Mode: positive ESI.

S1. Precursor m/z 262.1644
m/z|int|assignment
61.0400|162|
81.0699|157|C6H9+ (loss of C6H15NO5)
93.0697|119|C7H9+ (loss of C5H15NO5)
97.0646|137|C6H9O+ (loss of C6H15NO4)
107.0855|132|C8H11+ (loss of C4H13NO5)
109.1009|143|C8H13+ (loss of C4H11NO5)
119.0853|114|C9H11+ (loss of C3H13NO5)
121.1008|180|C9H13+ (loss of C3H11NO5)
130.0649|122|
133.1009|146|C10H13+ (loss of C2H11NO5)
135.1169|126|C10H15+ (loss of C2H9NO5)
145.1009|122|C11H13+ (loss of CH11NO5)
149.0594|184|C9H9O2+ (loss of C3H15NO3)
163.1115|262|C11H15O+ (loss of CH9NO4)
167.1065|116|C10H15O2+ (loss of C2H9NO3)
181.1222|280|C11H17O2+ (loss of CH7NO3)
191.1065|592|C12H15O2+ (loss of H9NO3)
203.1069|340|
209.1170|317|C12H17O3+ (loss of 2 H2O + NH3)
217.1226|130|
227.1275|999|C12H19O4+ (loss of H2O + NH3)
245.1162|172|
Ion C12H24NO5+, likely [M+NH4]+ of C12H20O5; structure open. tR 3.5 min.

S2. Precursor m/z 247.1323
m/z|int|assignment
69.0700|33|
81.0699|66|C6H9+ (loss of C9H10O3)
91.0542|63|C7H7+ (loss of C8H12O3)
97.0648|52|C6H9O+ (loss of C9H10O2)
109.0648|52|C7H9O+ (loss of C8H10O2)
129.0656|35|
151.0753|999|C9H11O2+ (loss of C6H8O)
152.0786|34|
163.0024|52|
170.0601|48|
171.0633|149|
177.0908|36|
187.1116|44|C13H15O+ (loss of C2H4O2)
189.0908|40|C12H13O2+ (loss of C3H6O)
191.1065|75|C12H15O2+ (loss of C3H4O)
192.1097|65|
201.1273|52|C14H17O+ (loss of CH2O2)
203.1064|412|C13H15O2+ (loss of C2H4O)
205.1221|73|C13H17O2+ (loss of C2H2O)
210.1205|32|
229.1221|400|C15H17O2+ (loss of H2O)
247.1324|333|C15H19O3+ precursor
Composition C15H19O3+; not identified further. tR 3.5 min.

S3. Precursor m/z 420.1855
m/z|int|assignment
67.0544|62|C5H7+
81.0699|63|C6H9+
85.0284|59|C4H5O2+
95.0490|433|C6H7O+
99.0440|421|C5H7O2+
105.0697|61|C8H9+
109.0646|67|C7H9O+
109.1011|616|C8H13+
119.0854|99|C9H11+
121.1011|300|C9H13+
123.0550|76|
127.0750|94|C7H11O2+
135.1164|76|C10H15+
145.1009|138|C11H13+
147.1166|149|C11H15+
163.1116|354|C11H15O+
167.1062|60|C10H15O2+
181.1221|404|C11H17O2+
191.1063|468|C12H15O2+
209.1170|540|C12H17O3+
227.1277|999|C12H19O4+ (loss of C6H11NO6)
228.1308|66|
Ion C18H30NO10+, likely [M+NH4]+ of C18H26O10; structure open. tR 3.5 min.

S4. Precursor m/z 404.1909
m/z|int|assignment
57.0340|35|
85.0284|89|C4H5O2+
93.0698|78|C7H9+
99.0804|45|C6H11O+
105.0697|37|
119.0854|39|
121.0646|45|C8H9O+
133.0646|47|C9H9O+
133.1010|74|C10H13+
147.1167|188|C11H15+
162.1124|999|C7H16NO3+
163.1158|113|
165.1273|40|
175.1116|107|C12H15O+
193.1221|307|C12H17O2+
216.0781|37|
217.0859|95|C13H13O3+ (loss of C5H17NO6)
242.0844|37|
247.0963|100|
291.0853|44|C15H15O6+ (loss of C3H15NO3)
330.1457|75|
344.1159|102|
Composition C18H30NO9+; not identified further. tR 3.5 min.

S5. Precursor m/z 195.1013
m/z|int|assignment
79.0543|49|C6H7+ (loss of C5H8O3)
81.0699|40|
93.0698|59|
103.0541|181|C8H7+ (loss of C3H8O3)
105.0698|71|C8H9+ (loss of C3H6O3)
107.0490|283|C7H7O+ hydroxybenzyl
107.0854|40|
121.0647|32|C8H9O+ (loss of C3H6O2)
131.0490|53|C9H7O+ (loss of C2H8O2)
135.0803|245|C9H11O+ (loss of C2H4O2)
135.1166|76|
139.0388|68|C7H7O3+ (loss of C4H8)
154.0623|999|C8H10O3+•
155.0657|45|
163.0752|432|C10H11O2+ (loss of CH4O)
167.0701|41|C9H11O3+ (loss of C2H4)
195.1012|65|C11H15O3+ precursor
[M+H]+ of 4-Allyl-2,6-dimethoxyphenol (C11H14O3); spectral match. C=CCc1cc(OC)c(O)c(OC)c1. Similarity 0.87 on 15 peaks. tR 3.4 min.

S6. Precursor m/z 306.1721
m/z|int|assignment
61.0110|127|C2H5S+
81.0699|150|C6H9+
105.0698|96|C8H9+
119.0854|110|C9H11+ (loss of C5H17NO4S)
121.1010|89|C9H13+ (loss of C5H15NO4S)
123.1166|126|C9H15+ (loss of C5H13NO4S)
147.1166|999|C11H15+ (loss of C3H13NO4S)
157.1010|155|C12H13+ (loss of C2H15NO4S)
165.1272|470|C11H17O+ (loss of C3H11NO3S)
175.1115|363|C12H15O+ (loss of C2H13NO3S)
180.1015|174|
183.0836|74|
183.1379|90|C11H19O2+ (loss of C3H9NO2S)
193.1221|540|C12H17O2+ (loss of C2H11NO2S)
201.0940|217|C10H17O2S+ (loss of C4H11NO2)
211.1325|160|C12H19O3+ (loss of C2H9NOS)
225.0943|88|C12H17O2S+ (loss of C2H11NO2)
229.1247|74|C12H21O2S+ (loss of C2H7NO2)
229.1436|585|C12H21O4+ (loss of C2H7NS)
243.1045|314|C12H19O3S+ (loss of C2H9NO)
289.1459|813|C14H25O4S+ (loss of NH3)
306.1714|113|C14H28NO4S+ precursor
The ion is best explained as C14H28NO4S+. tR 3.4 min.

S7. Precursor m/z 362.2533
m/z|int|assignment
67.0545|236|C5H7+
76.0394|999|C2H6NO2+
81.0699|428|C6H9+
93.0698|143|C7H9+
95.0854|600|C7H11+
107.0853|165|C8H11+
109.1011|544|C8H13+
121.1010|212|C9H13+
123.1167|169|C9H15+
133.1008|124|C10H13+
135.1166|179|C10H15+
145.1012|108|C11H13+
149.1325|142|C11H17+
159.1167|580|C12H15+
180.1016|110|C10H14NO2+ (loss of C8H22O4)
199.0210|121|
215.1793|240|C16H23+ (loss of C2H13NO6)
233.1897|339|C16H25O+ (loss of C2H11NO5)
251.2001|681|C16H27O2+ (loss of C2H9NO4)
280.2264|205|C17H30NO2+ (loss of CH6O4)
308.2209|261|C18H30NO3+ (loss of 3 H2O)
326.2319|474|C18H32NO4+ (loss of 2 H2O)
Ion C18H36NO6+, likely [M+H]+ of C18H35NO6; structure open. tR 3.4 min.
Candidates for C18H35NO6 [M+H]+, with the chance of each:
  O=C(O)CNC(=O)CCCCCCCC(O)C(O)CCCCCCO (in silico), p=0.16
  not listed, p=0.84

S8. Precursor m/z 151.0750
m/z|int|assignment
61.0400|35|
67.0545|74|C5H7+ (loss of C4H4O2)
69.0337|18|C4H5O+ (loss of C5H6O)
77.0130|14|
79.0544|16|C6H7+ (loss of C3H4O2)
80.0497|15|
81.0699|29|C6H9+ (loss of C3H2O2)
86.0600|53|
89.0182|46|
91.0540|14|C7H7+ (loss of C2H4O2)
93.0698|24|C7H9+ (loss of C2H2O2)
95.0491|15|C6H7O+ (loss of C3H4O)
95.0854|217|C7H11+ (loss of C2O2)
98.0236|148|
105.0697|53|C8H9+ (loss of CH2O2)
107.0290|19|
108.0569|17|
123.0555|18|
123.0803|317|C8H11O+ (loss of CO)
124.0839|17|
135.0077|17|
151.0752|999|C9H11O2+ precursor
Composition C9H11O2+; not identified further. May be an in-source fragment. tR 3.4 min.

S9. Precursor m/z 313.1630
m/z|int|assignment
81.0700|999|C6H9+
93.0697|520|C7H9+
105.0698|606|C8H9+
119.0854|393|C9H11+ (loss of C7H14O6)
123.1166|496|C9H15+ (loss of C7H10O6)
131.0855|354|C10H11+ (loss of C6H14O6)
145.1012|347|C11H13+ (loss of C5H12O6)
147.1167|789|C11H15+ (loss of C5H10O6)
149.1324|702|C11H17+ (loss of C5H8O6)
159.1167|686|C12H15+ (loss of C4H10O6)
161.1322|533|C12H17+ (loss of C4H8O6)
173.1324|460|C13H17+ (loss of C3H8O6)
185.1324|500|C14H17+ (loss of C2H8O6)
189.1271|423|C13H17O+ (loss of C3H8O5)
213.1273|437|C15H17O+ (loss of CH8O5)
231.1376|366|C15H19O2+ (loss of CH6O4)
241.1223|350|C16H17O2+ (loss of H8O4)
253.1945|387|
259.1323|349|C16H19O3+ (loss of 3 H2O)
277.1429|748|C16H21O4+ (loss of 2 H2O)
295.1538|440|C16H23O5+ (loss of H2O)
313.1637|340|C16H25O6+ precursor
Ion C16H25O6+, likely [M+H]+ of C16H24O6; structure open. tR 3.5 min.

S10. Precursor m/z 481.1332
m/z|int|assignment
85.0284|66|C4H5O2+
113.0232|37|
141.0180|112|C6H5O4+
201.0182|100|
202.0256|82|
203.0336|885|C11H7O4+
204.0376|46|
287.0907|473|C16H15O5+ (loss of C6H10O7)
288.0936|32|
305.1010|999|C16H17O6+ (loss of C6H8O6)
306.1042|72|
Ion C22H25O12+, likely [M+H]+ of C22H24O12; structure open. tR 3.5 min.

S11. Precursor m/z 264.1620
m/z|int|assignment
69.0701|59|C5H9+ (loss of C7H17NO3S)
77.0057|999|C2H5OS+ (loss of C10H21NO2)
94.0320|871|C2H8NOS+ (loss of C10H18O2)
151.0752|333|
Best formula C12H25NO3S as [M+H]+; not identified further. tR 3.4 min.

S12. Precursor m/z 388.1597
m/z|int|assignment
107.0490|54|C7H7O+
135.0803|68|C9H11O+
141.0179|37|
154.0623|166|C8H10O3+•
163.0753|379|C10H11O2+
180.0779|110|C10H12O3+•
195.1014|999|C11H15O3+ (loss of C6H11NO6)
196.1047|60|
211.1688|36|
Ion C17H26NO9+, likely [M+NH4]+ of C17H22O9; structure open. tR 3.4 min.
Candidates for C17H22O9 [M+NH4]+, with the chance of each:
  C=CCc1cc(OC)c(OC2OC(C(=O)O)C(O)C(O)C2O)c(OC)c1 (in silico), p=0.16
  C=CCc1cc(OC)c(OC)c(OC2OC(C(=O)O)C(O)C(O)C2O)c1 (in silico), p=0.04
  not listed, p=0.80

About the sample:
Organism: Homo sapiens
Instrument: Q Exactive
Material: urine
Method: C18 RP-UHPLC, positive mode, Q Exactive
Clinical group: no diabetes, overweight
Project: IIN - Seed Urine Data
